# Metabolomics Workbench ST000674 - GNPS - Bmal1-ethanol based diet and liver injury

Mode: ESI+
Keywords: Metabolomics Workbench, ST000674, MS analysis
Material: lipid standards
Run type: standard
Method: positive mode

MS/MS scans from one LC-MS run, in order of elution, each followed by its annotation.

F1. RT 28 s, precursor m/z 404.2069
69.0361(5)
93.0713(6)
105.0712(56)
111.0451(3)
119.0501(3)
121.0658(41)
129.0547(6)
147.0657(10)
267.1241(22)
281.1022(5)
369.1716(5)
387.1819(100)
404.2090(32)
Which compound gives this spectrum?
C22H30NO6+; most likely C22H26O6 as [M+NH4]+. No structure assigned. Estimated probability 0.99.
Peaks:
- 404.2090 precursor
- 387.1819 C22H27O6+
- 369.1716 C22H25O5+
- 281.1022 C14H17O6+
- 267.1241 C14H19O5+
- 147.0657 C6H11O4+
- 129.0547 C6H9O3+
- 121.0658 C8H9O+
- 105.0712 C8H9+
- 93.0713 C7H9+
Structure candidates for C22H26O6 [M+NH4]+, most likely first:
- Cc1ccc(C2OC3COC(c4ccc(C)cc4)OC3C(C(O)CO)O2)cc1, p=47%
- Cc1cccc(C2OC3COC(c4cccc(C)c4)OC3C(C(O)CO)O2)c1, p=6%
- Cc1ccccc1C1OC2COC(c3ccccc3C)OC2C(C(O)CO)O1, p=5%
- Cc1ccc(C2OCC(C3OC(c4ccc(C)cc4)OC3C(O)CO)O2)cc1, p=4%
- something else, p=38%

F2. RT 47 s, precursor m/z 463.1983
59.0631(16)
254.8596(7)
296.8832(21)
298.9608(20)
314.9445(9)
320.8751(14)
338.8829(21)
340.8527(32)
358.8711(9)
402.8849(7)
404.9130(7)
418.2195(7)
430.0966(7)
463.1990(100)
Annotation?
Unassigned.

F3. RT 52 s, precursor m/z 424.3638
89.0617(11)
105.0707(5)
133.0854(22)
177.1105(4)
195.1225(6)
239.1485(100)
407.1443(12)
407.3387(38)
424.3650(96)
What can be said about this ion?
Laureth-5, CCCCCCCCCCCCOCCOCCOCCOCCOCCO or a close isomer (C22H46O6, [M+NH4]+). Likely class: Organooxygen compounds. Estimated probability 0.95.
Peaks:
- 424.3650 precursor
- 407.3387 C22H47O6+
- 239.1485 C10H23O6+
- 195.1225 C8H19O5+
- 105.0707 C8H9+
Structure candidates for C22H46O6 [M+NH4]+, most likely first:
- Laureth-5, CCCCCCCCCCCCOCCOCCOCCOCCOCCO, p=39%
- CCCCCCCCCCC(C)OCCOCCOCCOCCOCCO, p=4%
- something else, p=57%

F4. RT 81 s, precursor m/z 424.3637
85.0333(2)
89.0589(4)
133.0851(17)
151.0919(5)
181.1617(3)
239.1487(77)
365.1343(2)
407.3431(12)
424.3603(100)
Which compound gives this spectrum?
Laureth-5, CCCCCCCCCCCCOCCOCCOCCOCCOCCO or a close isomer (C22H46O6, [M+NH4]+). Likely class: Organooxygen compounds. Estimated probability 0.95.
Peaks:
- 424.3603 precursor
- 239.1487 C10H23O6+
Structure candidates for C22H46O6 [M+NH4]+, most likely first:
- Laureth-5, CCCCCCCCCCCCOCCOCCOCCOCCOCCO, p=39%
- CCCCCCCCCCC(C)OCCOCCOCCOCCOCCO, p=4%
- something else, p=57%

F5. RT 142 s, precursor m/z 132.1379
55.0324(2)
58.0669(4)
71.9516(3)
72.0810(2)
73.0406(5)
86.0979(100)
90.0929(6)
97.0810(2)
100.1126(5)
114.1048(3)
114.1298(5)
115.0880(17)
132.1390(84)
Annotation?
C7H18NO+; most likely C7H17NO as [M+H]+. No structure assigned. Likely class: Organonitrogen compounds. Estimated probability 0.92.
Peaks:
- 132.1390 precursor
- 100.1126 C6H14N+
- 90.0929 C4H12NO+
- 86.0979 C5H12N+
- 58.0669 C3H8N+

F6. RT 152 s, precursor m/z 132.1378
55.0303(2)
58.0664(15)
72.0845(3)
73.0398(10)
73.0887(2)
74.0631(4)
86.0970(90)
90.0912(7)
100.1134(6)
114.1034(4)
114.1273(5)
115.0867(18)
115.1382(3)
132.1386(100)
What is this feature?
C7H18NO+; most likely C7H17NO as [M+H]+. No structure assigned. Likely class: Organonitrogen compounds. Estimated probability 0.92.
Peaks:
- 132.1386 precursor
- 114.1273 C7H16N+
- 100.1134 C6H14N+
- 90.0912 C4H12NO+
- 86.0970 C5H12N+
- 58.0664 C3H8N+

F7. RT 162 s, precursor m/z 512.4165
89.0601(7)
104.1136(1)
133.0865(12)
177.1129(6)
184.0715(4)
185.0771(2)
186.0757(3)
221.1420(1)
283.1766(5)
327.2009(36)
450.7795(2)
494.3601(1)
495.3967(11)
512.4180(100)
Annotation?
C26H58NO8+; most likely C26H54O8 as [M+NH4]+. No structure assigned. Likely class: Organooxygen compounds. Estimated probability 0.96.
Peaks:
- 512.4180 precursor
- 327.2009 C14H31O8+
- 283.1766 C12H27O7+
- 186.0757 C8H12NO4+
- 177.1129 C8H17O4+
- 133.0865 C6H13O3+
- 89.0601 C4H9O2+
Structure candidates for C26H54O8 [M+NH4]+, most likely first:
- Dodecylheptaglycol, CCCCCCCCCCCCOCCOCCOCCOCCOCCOCCOCCO, p=14%
- CCCCCCCCCCC(C)OCCOCCOCCOCCOCCOCCOCCO (in silico), p=7%
- CCCCCCCC(CCCC)OCCOCCOCCOCCOCCOCCOCCO, p=6%
- something else, p=73%

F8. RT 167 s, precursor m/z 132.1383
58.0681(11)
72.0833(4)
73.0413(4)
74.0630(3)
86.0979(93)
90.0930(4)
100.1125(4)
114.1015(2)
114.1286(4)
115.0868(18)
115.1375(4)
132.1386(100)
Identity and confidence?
C7H18NO+; most likely C7H17NO as [M+H]+. No structure assigned. Likely class: Organonitrogen compounds. Estimated probability 0.92.
Peaks:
- 132.1386 precursor
- 114.1286 C7H16N+
- 90.0930 C4H12NO+
- 86.0979 C5H12N+

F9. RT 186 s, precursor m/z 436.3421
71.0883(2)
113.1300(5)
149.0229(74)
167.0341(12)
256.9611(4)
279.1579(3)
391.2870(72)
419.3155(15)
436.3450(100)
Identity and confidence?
C26H46NO4+; most likely C26H42O4 as [M+NH4]+. No structure assigned. Likely class: Benzene and substituted derivatives. Estimated probability 0.94.
Peaks:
- 436.3450 precursor
- 419.3155 C26H43O4+
- 391.2870 C24H39O4+
- 167.0341 C8H7O4+
- 149.0229 C8H5O3+

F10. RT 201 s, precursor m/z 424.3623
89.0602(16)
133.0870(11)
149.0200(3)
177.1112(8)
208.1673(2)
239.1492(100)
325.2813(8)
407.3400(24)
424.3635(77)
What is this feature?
Laureth-5, CCCCCCCCCCCCOCCOCCOCCOCCOCCO or a close isomer (C22H46O6, [M+NH4]+). Likely class: Organooxygen compounds. Estimated probability 0.95.
Peaks:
- 424.3635 precursor
- 407.3400 C22H47O6+
- 239.1492 C10H23O6+
Structure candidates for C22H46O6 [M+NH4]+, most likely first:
- Laureth-5, CCCCCCCCCCCCOCCOCCOCCOCCOCCO, p=39%
- CCCCCCCCCCC(C)OCCOCCOCCOCCOCCO, p=4%
- something else, p=57%

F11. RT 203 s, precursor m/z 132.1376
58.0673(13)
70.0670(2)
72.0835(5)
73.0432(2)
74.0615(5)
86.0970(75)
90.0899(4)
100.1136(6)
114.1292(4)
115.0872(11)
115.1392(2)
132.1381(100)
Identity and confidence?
C7H18NO+; most likely C7H17NO as [M+H]+. No structure assigned. Likely class: Organonitrogen compounds. Estimated probability 0.92.
Peaks:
- 132.1381 precursor
- 114.1292 C7H16N+
- 100.1136 C6H14N+
- 90.0899 C4H12NO+
- 86.0970 C5H12N+
- 74.0615 C3H8NO+

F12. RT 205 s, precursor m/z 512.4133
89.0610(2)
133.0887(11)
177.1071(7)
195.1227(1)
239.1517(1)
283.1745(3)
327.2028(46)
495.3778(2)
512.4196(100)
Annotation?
Ion formula C26H58NO8+; adduct and structure open. Likely class: Organooxygen compounds. Estimated probability 0.99.
Peaks:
- 512.4196 precursor
- 327.2028 C14H31O8+
- 283.1745 C12H27O7+

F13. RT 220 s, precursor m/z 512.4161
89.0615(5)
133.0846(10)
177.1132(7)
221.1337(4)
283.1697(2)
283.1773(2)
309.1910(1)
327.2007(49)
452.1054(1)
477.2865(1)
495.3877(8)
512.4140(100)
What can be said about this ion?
C26H58NO8+; most likely C26H54O8 as [M+NH4]+. No structure assigned. Likely class: Organooxygen compounds. Estimated probability 0.97.
Peaks:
- 512.4140 precursor
- 495.3877 C26H55O8+
- 327.2007 C14H31O8+
- 283.1773 C12H27O7+
- 177.1132 C8H17O4+
- 133.0846 C6H13O3+
- 89.0615 C4H9O2+
Structure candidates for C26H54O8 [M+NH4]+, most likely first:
- Dodecylheptaglycol, CCCCCCCCCCCCOCCOCCOCCOCCOCCOCCOCCO, p=14%
- CCCCCCCCCCC(C)OCCOCCOCCOCCOCCOCCOCCO (in silico), p=7%
- CCCCCCCC(CCCC)OCCOCCOCCOCCOCCOCCOCCO, p=6%
- something else, p=73%

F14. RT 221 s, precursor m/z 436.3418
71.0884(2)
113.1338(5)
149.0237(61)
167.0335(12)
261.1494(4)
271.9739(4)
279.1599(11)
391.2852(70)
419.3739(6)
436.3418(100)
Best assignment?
C26H46NO4+; most likely C26H42O4 as [M+NH4]+. No structure assigned. Likely class: Benzene and substituted derivatives. Estimated probability 0.94.
Peaks:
- 436.3418 precursor
- 391.2852 C24H39O4+
- 279.1599 C16H23O4+
- 167.0335 C8H7O4+
- 149.0237 C8H5O3+
- 113.1338 C8H17+

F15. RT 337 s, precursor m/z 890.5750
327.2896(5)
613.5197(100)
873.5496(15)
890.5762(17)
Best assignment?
C46H85NO13P+; most likely C46H81O13P as [M+NH4]+. No structure assigned. Likely class: Glycerophospholipids. Estimated probability 0.99.
Peaks:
- 890.5762 precursor
- 873.5496 C46H82O13P+
- 613.5197 C40H69O4+
- 327.2896 C20H39O3+

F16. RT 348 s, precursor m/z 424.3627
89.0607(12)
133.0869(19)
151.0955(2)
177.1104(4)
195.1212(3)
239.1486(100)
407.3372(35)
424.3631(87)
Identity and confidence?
Laureth-5, CCCCCCCCCCCCOCCOCCOCCOCCOCCO or a close isomer (C22H46O6, [M+NH4]+). Likely class: Organooxygen compounds. Estimated probability 0.95.
Peaks:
- 424.3631 precursor
- 407.3372 C22H47O6+
- 239.1486 C10H23O6+
Structure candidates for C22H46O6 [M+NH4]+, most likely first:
- Laureth-5, CCCCCCCCCCCCOCCOCCOCCOCCOCCO, p=39%
- CCCCCCCCCCC(C)OCCOCCOCCOCCOCCO, p=4%
- something else, p=57%

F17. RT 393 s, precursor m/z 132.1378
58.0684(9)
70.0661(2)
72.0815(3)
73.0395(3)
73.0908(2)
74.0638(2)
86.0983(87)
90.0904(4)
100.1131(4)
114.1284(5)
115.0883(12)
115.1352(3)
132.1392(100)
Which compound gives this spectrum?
C7H18NO+; most likely C7H17NO as [M+H]+. No structure assigned. Likely class: Organonitrogen compounds. Estimated probability 0.92.
Peaks:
- 132.1392 precursor
- 114.1284 C7H16N+
- 100.1131 C6H14N+
- 90.0904 C4H12NO+
- 86.0983 C5H12N+

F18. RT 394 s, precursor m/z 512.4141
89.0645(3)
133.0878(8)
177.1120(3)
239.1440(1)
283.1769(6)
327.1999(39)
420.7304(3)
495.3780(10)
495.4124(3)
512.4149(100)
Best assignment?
C26H58NO8+; most likely C26H54O8 as [M+NH4]+. No structure assigned. Likely class: Organooxygen compounds. Estimated probability 0.93.
Peaks:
- 512.4149 precursor
- 327.1999 C14H31O8+
- 283.1769 C12H27O7+
- 177.1120 C8H17O4+
- 133.0878 C6H13O3+
Structure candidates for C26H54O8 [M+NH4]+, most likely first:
- Dodecylheptaglycol, CCCCCCCCCCCCOCCOCCOCCOCCOCCOCCOCCO, p=13%
- CCCCCCCCCCC(C)OCCOCCOCCOCCOCCOCCOCCO (in silico), p=7%
- CCCCCCCC(CCCC)OCCOCCOCCOCCOCCOCCOCCO, p=6%
- something else, p=74%

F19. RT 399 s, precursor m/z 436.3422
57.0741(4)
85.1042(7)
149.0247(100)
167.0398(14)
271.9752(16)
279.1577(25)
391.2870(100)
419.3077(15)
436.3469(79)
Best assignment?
C26H46NO4+; most likely C26H42O4 as [M+NH4]+. No structure assigned. Likely class: Benzene and substituted derivatives. Estimated probability 0.92.
Peaks:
- 436.3469 precursor
- 391.2870 C24H39O4+
- 279.1577 C16H23O4+
- 149.0247 C8H5O3+

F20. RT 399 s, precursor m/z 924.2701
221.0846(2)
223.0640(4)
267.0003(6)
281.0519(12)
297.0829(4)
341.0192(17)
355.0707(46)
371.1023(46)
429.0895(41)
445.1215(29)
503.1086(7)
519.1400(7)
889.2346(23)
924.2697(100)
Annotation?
No annotation.

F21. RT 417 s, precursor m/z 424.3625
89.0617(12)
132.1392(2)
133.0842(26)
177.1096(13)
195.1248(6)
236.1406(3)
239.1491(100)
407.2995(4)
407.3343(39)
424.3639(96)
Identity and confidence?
Laureth-5, CCCCCCCCCCCCOCCOCCOCCOCCOCCO or a close isomer (C22H46O6, [M+NH4]+). Likely class: Organooxygen compounds. Estimated probability 0.95.
Peaks:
- 424.3639 precursor
- 407.3343 C22H47O6+
- 239.1491 C10H23O6+
- 195.1248 C8H19O5+
Structure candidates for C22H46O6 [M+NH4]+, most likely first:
- Laureth-5, CCCCCCCCCCCCOCCOCCOCCOCCOCCO, p=39%
- CCCCCCCCCCC(C)OCCOCCOCCOCCOCCO, p=4%
- something else, p=57%

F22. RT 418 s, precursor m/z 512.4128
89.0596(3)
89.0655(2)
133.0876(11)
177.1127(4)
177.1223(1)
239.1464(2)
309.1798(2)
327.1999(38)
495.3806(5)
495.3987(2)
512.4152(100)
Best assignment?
C26H58NO8+; most likely C26H54O8 as [M+NH4]+. No structure assigned. Likely class: Organooxygen compounds. Estimated probability 0.94.
Peaks:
- 512.4152 precursor
- 327.1999 C14H31O8+
- 177.1127 C8H17O4+
- 133.0876 C6H13O3+
- 89.0596 C4H9O2+
Structure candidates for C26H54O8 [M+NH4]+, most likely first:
- Dodecylheptaglycol, CCCCCCCCCCCCOCCOCCOCCOCCOCCOCCOCCO, p=13%
- CCCCCCCCCCC(C)OCCOCCOCCOCCOCCOCCOCCO (in silico), p=7%
- CCCCCCCC(CCCC)OCCOCCOCCOCCOCCOCCOCCO, p=6%
- something else, p=74%

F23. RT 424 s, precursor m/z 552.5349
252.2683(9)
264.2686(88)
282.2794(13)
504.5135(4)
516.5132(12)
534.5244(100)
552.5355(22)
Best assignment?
Lipid: Cer 18:1;O2/17:0 (C35H69NO3, [M+H]+).
Peaks:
- 552.5355 precursor
- 534.5244 C35H68NO2+
- 516.5132 C35H66NO+
- 282.2794 C18H36NO+
- 264.2686 C18H34N+
- 252.2683 C17H34N+

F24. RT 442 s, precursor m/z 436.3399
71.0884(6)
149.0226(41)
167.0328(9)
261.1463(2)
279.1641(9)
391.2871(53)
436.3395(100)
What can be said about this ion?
C26H46NO4+; most likely C26H42O4 as [M+NH4]+. No structure assigned. Likely class: Benzene and substituted derivatives. Estimated probability 0.94.
Peaks:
- 436.3395 precursor
- 391.2871 C24H39O4+
- 167.0328 C8H7O4+
- 149.0226 C8H5O3+

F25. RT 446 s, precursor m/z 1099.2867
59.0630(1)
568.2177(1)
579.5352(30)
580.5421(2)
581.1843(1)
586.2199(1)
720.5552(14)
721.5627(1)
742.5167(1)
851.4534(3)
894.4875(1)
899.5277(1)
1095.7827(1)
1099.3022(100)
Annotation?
Unknown.

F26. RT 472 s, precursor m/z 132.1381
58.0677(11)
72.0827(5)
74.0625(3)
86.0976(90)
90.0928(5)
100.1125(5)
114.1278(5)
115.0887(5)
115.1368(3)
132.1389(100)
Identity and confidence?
C7H18NO+; most likely C7H17NO as [M+H]+. No structure assigned. Likely class: Organonitrogen compounds. Estimated probability 0.92.
Peaks:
- 132.1389 precursor
- 114.1278 C7H16N+
- 100.1125 C6H14N+
- 90.0928 C4H12NO+
- 86.0976 C5H12N+

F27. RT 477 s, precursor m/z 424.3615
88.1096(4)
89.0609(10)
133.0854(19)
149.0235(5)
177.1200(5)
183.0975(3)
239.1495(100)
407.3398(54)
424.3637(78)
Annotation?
Laureth-5, CCCCCCCCCCCCOCCOCCOCCOCCOCCO or a close isomer (C22H46O6, [M+NH4]+). Likely class: Organooxygen compounds. Estimated probability 0.94.
Peaks:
- 424.3637 precursor
- 407.3398 C22H47O6+
- 239.1495 C10H23O6+
Structure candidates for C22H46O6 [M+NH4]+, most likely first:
- Laureth-5, CCCCCCCCCCCCOCCOCCOCCOCCOCCO, p=39%
- CCCCCCCCCCC(C)OCCOCCOCCOCCOCCO, p=4%
- something else, p=57%

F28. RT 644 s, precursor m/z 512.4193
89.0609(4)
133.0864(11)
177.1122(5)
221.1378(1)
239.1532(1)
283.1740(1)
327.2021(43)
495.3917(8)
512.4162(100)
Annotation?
C26H58NO8+; most likely C26H54O8 as [M+NH4]+. No structure assigned. Likely class: Organooxygen compounds. Estimated probability 0.97.
Peaks:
- 512.4162 precursor
- 495.3917 C26H55O8+
- 327.2021 C14H31O8+
- 177.1122 C8H17O4+
- 133.0864 C6H13O3+
- 89.0609 C4H9O2+
Structure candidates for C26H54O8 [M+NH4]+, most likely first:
- Dodecylheptaglycol, CCCCCCCCCCCCOCCOCCOCCOCCOCCOCCOCCO, p=14%
- CCCCCCCCCCC(C)OCCOCCOCCOCCOCCOCCOCCO (in silico), p=7%
- CCCCCCCC(CCCC)OCCOCCOCCOCCOCCOCCOCCO, p=6%
- something else, p=73%
